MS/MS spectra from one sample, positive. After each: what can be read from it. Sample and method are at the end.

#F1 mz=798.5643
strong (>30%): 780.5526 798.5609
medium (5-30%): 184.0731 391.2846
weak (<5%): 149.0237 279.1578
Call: Likely formula C44H80NO9P ([M+H]+, ion C44H81NO9P+). Estimated probability 0.91. tR 4.5 min.
Assigned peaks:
184.0731 = C5H15NO4P+
391.2846 = C24H39O4+
780.5526 = C44H79NO8P+
798.5609 = precursor

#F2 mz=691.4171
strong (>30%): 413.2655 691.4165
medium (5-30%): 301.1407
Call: The ion is C40H60NaO8+. Estimated probability 0.95. tR 3.7 min.
Assigned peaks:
301.1407 = C16H22NaO4+
413.2655 = C24H38NaO4+
691.4165 = precursor

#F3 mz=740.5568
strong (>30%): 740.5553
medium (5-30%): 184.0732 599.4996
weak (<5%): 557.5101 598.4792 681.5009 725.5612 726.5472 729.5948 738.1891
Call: Level 3: PC O-34:4 | C42H78NO7P | [M+H]+. tR 6.0 min.
Assigned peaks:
184.0732 = C5H15NO4P+
557.5101 = C41H65+
599.4996 = C39H67O4+
726.5472 = C41H77NO7P+
740.5553 = precursor

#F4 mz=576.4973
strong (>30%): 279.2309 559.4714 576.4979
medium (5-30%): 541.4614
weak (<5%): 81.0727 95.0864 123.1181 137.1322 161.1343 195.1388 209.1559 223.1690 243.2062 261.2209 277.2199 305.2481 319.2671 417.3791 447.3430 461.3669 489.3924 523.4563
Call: Likely formula C36H62O4 ([M+NH4]+, ion C36H66NO4+). Estimated probability 0.98. tR 4.1 min.
Assigned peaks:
279.2309 = C18H31O2+
541.4614 = C36H61O3+
559.4714 = C36H63O4+
576.4979 = precursor

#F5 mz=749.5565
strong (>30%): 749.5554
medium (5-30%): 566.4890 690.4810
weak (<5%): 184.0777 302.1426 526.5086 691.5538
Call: Likely formula C41H79N2O6P ([M+Na]+, ion C41H79N2NaO6P+). Estimated probability 0.99. tR 5.5 min.
Assigned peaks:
690.4810 = C38H70NNaO6P+
749.5554 = precursor

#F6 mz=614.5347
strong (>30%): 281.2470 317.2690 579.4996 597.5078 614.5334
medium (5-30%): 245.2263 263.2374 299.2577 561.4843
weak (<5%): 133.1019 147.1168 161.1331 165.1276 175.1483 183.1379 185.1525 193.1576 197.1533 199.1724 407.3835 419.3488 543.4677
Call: Likely formula C36H68O6 ([M+NH4]+, ion C36H72NO6+). Estimated probability 0.91. tR 3.0 min.
Assigned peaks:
245.2263 = C18H29+
263.2374 = C18H31O+
281.2470 = C18H33O2+
299.2577 = C18H35O3+
317.2690 = C18H37O4+
561.4843 = C36H65O4+
579.4996 = C36H67O5+
597.5078 = C36H69O6+
614.5334 = precursor

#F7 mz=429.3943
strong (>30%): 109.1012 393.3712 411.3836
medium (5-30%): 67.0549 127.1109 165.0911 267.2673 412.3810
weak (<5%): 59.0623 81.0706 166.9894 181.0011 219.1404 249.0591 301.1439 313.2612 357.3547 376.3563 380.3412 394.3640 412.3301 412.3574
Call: Likely formula C26H52O4 ([M+H]+, ion C26H53O4+). Likely class: Fatty Acyls. Estimated probability 0.99. tR 4.6 min.
Assigned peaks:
67.0549 = C5H7+
109.1012 = C8H13+
127.1109 = C8H15O+
267.2673 = C18H35O+
393.3712 = C26H49O2+
411.3836 = C26H51O3+

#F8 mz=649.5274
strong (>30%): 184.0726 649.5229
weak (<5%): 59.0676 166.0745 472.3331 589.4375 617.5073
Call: Level 3: SM 30:0;O2 | C35H73N2O6P | [M+H]+. tR 4.7 min.
Assigned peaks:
184.0726 = C5H15NO4P+
649.5229 = precursor

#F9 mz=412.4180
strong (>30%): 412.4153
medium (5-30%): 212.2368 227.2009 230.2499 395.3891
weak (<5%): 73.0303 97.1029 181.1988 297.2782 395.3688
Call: Likely formula C26H53NO2 ([M+H]+, ion C26H54NO2+). Estimated probability 0.95. tR 5.6 min.
Candidates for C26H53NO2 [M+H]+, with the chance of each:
CCCCCCCCCCCCNCCOC(=O)CCCCCCCCCCC (in silico) (0.14)
not listed (0.86)
Assigned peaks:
212.2368 = C14H30N+
227.2009 = C14H27O2+
297.2782 = C19H37O2+
395.3891 = C26H51O2+
412.4153 = precursor

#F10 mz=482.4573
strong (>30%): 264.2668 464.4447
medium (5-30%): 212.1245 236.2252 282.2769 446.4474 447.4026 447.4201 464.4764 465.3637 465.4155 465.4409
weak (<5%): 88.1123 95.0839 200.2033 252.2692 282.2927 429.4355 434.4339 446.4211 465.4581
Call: Level 3: Cer 18:1;O2/12:0 | C30H59NO3 | [M+H]+. tR 5.5 min.
Assigned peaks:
252.2692 = C17H34N+
447.4201 = C30H55O2+
464.4447 = C30H58NO2+

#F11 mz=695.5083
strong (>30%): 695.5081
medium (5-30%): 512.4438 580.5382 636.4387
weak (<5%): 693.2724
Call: [M+Na]+ of SM 32:2;O2, C37H73N2O6P. Estimated probability 0.96. tR 4.5 min.
Assigned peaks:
636.4387 = C34H64NNaO6P+
695.5081 = precursor

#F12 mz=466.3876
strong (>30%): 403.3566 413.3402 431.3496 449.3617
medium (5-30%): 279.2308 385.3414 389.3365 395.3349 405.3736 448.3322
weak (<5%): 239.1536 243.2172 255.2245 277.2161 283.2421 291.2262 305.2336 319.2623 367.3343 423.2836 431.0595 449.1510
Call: The ion is C28H52NO4+. Estimated probability 1.00. tR 2.1 min.
Assigned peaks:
279.2308 = C18H31O2+
319.2623 = C21H35O2+
403.3566 = C27H47O2+
405.3736 = C27H49O2+
413.3402 = C28H45O2+
431.3496 = C28H47O3+
449.3617 = C28H49O4+

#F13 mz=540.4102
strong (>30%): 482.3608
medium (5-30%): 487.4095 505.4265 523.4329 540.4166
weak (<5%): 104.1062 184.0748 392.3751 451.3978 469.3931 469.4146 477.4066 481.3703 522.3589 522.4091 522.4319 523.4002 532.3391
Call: No annotation. tR 1.9 min.

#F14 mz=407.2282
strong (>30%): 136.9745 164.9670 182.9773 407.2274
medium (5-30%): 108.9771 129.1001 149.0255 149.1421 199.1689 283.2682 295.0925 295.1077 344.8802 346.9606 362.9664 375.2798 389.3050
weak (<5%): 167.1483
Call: The ion is C20H39O4S2+. Another ion of the same compound would help confirm this. Estimated probability 0.91. tR 4.0 min.
Assigned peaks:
108.9771 = C2H5OS2+
164.9670 = C4H5O3S2+
182.9773 = C4H7O4S2+
199.1689 = C12H23O2+
407.2274 = precursor

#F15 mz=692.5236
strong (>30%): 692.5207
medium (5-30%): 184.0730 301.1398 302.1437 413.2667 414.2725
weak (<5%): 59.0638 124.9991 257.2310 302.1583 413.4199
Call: Lipid: PC 29:0 (C37H74NO8P, [M+H]+). tR 5.6 min.
Assigned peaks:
184.0730 = C5H15NO4P+
301.1398 = C11H26O7P+
413.2667 = C19H42O7P+
692.5207 = precursor

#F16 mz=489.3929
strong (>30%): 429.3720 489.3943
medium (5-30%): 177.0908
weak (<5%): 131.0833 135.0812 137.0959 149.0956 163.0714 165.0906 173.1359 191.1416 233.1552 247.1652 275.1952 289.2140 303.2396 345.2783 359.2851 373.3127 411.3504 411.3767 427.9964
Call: The ion is C31H53O4+. Estimated probability 0.98. tR 5.7 min.
Assigned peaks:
165.0906 = C10H13O2+
177.0908 = C11H13O2+
345.2783 = C23H37O2+
429.3720 = C29H49O2+
489.3943 = precursor

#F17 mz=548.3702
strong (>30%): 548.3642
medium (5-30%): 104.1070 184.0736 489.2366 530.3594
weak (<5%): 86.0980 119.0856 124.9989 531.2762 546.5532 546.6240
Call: Fragments are those of a lysophosphatidylcholine. Mass fits LPC 20:2, C28H54NO7P, as [M+H]+. tR 2.0 min.
Assigned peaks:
104.1070 = C5H14NO+
119.0856 = C9H11+
184.0736 = C5H15NO4P+
530.3594 = C28H53NO6P+
548.3642 = precursor

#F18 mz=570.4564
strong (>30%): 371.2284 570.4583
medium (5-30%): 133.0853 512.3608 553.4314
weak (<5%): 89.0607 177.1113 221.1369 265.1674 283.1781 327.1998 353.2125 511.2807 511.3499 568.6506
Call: Likely formula C29H60O9 ([M+NH4]+, ion C29H64NO9+). Likely class: Organooxygen compounds. Estimated probability 0.96. tR 1.9 min.
Candidates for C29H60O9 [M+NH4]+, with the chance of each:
CCCCCCCCCCCC(C)OCCOCCOCCOCCOCCOCCOCCOCCO (0.23)
CCCCCCCCCCCCCOCCOCCOCCOCCOCCOCCOCCOCCO (0.06)
CCCCCCC(CCCCCC)OCCOCCOCCOCCOCCOCCOCCOCCO (in silico) (0.03)
not listed (0.68)
Assigned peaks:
133.0853 = C6H13O3+
177.1113 = C8H17O4+
327.1998 = C14H31O8+
371.2284 = C16H35O9+
553.4314 = C29H61O9+
570.4583 = precursor

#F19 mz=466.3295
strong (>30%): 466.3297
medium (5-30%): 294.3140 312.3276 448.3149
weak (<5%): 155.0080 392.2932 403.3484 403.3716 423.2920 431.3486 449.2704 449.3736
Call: Likely formula C23H48NO6P ([M+H]+, ion C23H49NO6P+). Estimated probability 0.98. tR 2.9 min.
Assigned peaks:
294.3140 = C20H40N+
312.3276 = C20H42NO+
392.2932 = C20H43NO4P+
466.3297 = precursor

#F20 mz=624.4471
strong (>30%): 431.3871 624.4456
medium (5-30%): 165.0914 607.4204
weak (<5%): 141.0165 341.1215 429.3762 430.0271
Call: Likely formula C35H58O8 ([M+NH4]+, ion C35H62NO8+). Estimated probability 1.00. tR 3.3 min.
Candidates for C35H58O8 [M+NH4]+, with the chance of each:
Cc1c(C)c2c(c(C)c1OC1OC(C(=O)O)C(O)C(O)C1O)CCC(C)(CCCC(C)CCCC(C)CCCC(C)C)O2 (in silico) (0.23)
not listed (0.77)
Assigned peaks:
165.0914 = C10H13O2+
431.3871 = C29H51O2+
607.4204 = C35H59O8+
624.4456 = precursor

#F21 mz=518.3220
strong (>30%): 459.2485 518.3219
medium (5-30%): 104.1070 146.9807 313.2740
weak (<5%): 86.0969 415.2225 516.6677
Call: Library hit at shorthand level: LPC 16:0 | C24H50NO7P | [M+Na]+. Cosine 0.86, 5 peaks. tR 1.5 min.
Assigned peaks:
86.0969 = C5H12N+
104.1070 = C5H14NO+
313.2740 = C19H37O3+
459.2485 = C21H41NaO7P+
518.3219 = precursor

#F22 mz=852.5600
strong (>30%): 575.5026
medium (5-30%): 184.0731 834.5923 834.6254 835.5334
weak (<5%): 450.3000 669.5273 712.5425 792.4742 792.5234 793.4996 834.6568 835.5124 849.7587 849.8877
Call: PI 34:2, C43H79O13P, [M+NH4]+; phosphatidylinositol by its class-specific fragments. tR 5.5 min.
Assigned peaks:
575.5026 = C37H67O4+
835.5334 = C43H80O13P+

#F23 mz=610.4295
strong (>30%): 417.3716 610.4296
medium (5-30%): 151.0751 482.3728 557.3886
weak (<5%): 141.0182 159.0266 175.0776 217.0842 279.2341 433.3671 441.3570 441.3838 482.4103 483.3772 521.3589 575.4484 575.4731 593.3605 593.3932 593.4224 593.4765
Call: The ion is C34H60NO8+. Estimated probability 1.00. tR 3.2 min.
Assigned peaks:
151.0751 = C9H11O2+
417.3716 = C28H49O2+
482.3728 = C32H50O3+•
557.3886 = C30H55NO8+•
610.4296 = precursor

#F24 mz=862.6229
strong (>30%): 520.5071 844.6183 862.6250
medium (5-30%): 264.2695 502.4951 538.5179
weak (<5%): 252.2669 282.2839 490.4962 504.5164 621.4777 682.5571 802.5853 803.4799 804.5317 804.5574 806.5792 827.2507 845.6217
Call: Lipid Hex2Cer 18:1;O2/16:0 (C46H87NO13, [M+H]+), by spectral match. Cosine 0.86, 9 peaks. tR 5.9 min.
Assigned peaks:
252.2669 = C17H34N+
264.2695 = C18H34N+
502.4951 = C34H64NO+
504.5164 = C34H66NO+
520.5071 = C34H66NO2+
538.5179 = C34H68NO3+
682.5571 = C40H76NO7+
844.6183 = C46H86NO12+
862.6250 = precursor

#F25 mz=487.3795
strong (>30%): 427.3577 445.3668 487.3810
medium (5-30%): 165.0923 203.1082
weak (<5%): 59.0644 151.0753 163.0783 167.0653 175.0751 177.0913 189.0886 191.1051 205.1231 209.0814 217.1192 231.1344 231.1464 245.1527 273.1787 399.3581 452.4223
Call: The ion is C31H51O4+. Estimated probability 1.00. tR 4.8 min.
Assigned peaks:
151.0753 = C9H11O2+
175.0751 = C11H11O2+
177.0913 = C11H13O2+
205.1231 = C13H17O2+
245.1527 = C16H21O2+
427.3577 = C29H47O2+
445.3668 = C29H49O3+
487.3810 = precursor

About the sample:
Study design: Huh-7 (HuH-7 Lok) hepatoma cells with stable overexpression or shRNA knockdown of NAFLD-associated genes (GCKR, PPP1R3B, TM6SF2) were lipid-starved and loaded with oleic acid. Untargeted lipidomics compares each modified line with its vector or non-targeting control.
Method: positive mode QTOF lipidomics
Run type: pooled QC
Study: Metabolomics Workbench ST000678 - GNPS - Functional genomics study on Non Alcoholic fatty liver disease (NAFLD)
